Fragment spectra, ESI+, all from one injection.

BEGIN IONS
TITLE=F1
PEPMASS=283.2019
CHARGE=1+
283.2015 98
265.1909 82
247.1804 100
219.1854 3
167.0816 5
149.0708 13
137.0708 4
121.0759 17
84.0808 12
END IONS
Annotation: Ion formula probably C15H27N2O3+. RT = 197 s.
Peak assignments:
  84.0808: C5H10N+
  121.0759: C7H9N2+
  137.0708: C7H9N2O+
  149.0708: C8H9N2O+
  167.0816: C8H11N2O2+
  247.1804: C15H23N2O+ (loss of 2 H2O)
  265.1909: C15H25N2O2+ (loss of H2O)
  283.2015: C15H27N2O3+ (precursor)

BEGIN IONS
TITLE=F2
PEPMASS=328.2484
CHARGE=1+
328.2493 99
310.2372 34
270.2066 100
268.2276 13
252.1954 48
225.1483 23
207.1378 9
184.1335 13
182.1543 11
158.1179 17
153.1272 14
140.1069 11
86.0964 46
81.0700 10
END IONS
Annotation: Ion C18H34NO4+, likely [M+H]+ of C18H33NO4; structure open. RT = 200 s.
Peak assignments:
  81.0700: C6H9+
  86.0964: C5H12N+
  140.1069: C8H14NO+
  153.1272: C10H17O+
  158.1179: C8H16NO2+
  182.1543: C11H20NO+
  184.1335: C10H18NO2+
  225.1483: C13H21O3+
  252.1954: C15H26NO2+ (loss of C3H8O2)
  268.2276: C16H30NO2+ (loss of C2H4O2)
  270.2066: C15H28NO3+ (loss of C3H6O)
  310.2372: C18H32NO3+ (loss of H2O)
  328.2493: C18H34NO4+ (precursor)

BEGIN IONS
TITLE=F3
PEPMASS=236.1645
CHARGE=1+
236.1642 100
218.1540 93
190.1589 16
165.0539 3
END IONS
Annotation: Ion C14H22NO2+, likely [M+H]+ of C14H21NO2; structure open. RT = 200 s.
Peak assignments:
  190.1589: C13H20N+ (loss of CH2O2)
  218.1540: C14H20NO+ (loss of H2O)
  236.1642: C14H22NO2+ (precursor)

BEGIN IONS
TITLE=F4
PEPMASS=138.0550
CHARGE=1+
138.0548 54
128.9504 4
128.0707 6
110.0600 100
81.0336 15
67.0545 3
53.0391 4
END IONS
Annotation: Ion formula C7H8NO2+; adduct and structure open. RT = 201 s.
Peak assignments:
  81.0336: C5H5O+ (loss of C2H3NO)
  110.0600: C6H8NO+ (loss of CO)
  138.0548: C7H8NO2+ (precursor)

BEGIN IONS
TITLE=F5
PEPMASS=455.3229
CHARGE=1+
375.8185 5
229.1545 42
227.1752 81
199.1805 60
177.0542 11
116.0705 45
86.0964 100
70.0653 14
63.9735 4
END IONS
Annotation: Ion C23H43N4O5+, likely [M+H]+ of C23H42N4O5; structure open. RT = 203 s.
Peak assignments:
  70.0653: C4H8N+
  86.0964: C5H12N+
  116.0705: C5H10NO2+
  177.0542: C10H9O3+
  199.1805: C11H23N2O+
  227.1752: C12H23N2O2+
  229.1545: C11H21N2O3+

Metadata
Source given for the study: environmental samples
Instrument: Q Exactive
Method: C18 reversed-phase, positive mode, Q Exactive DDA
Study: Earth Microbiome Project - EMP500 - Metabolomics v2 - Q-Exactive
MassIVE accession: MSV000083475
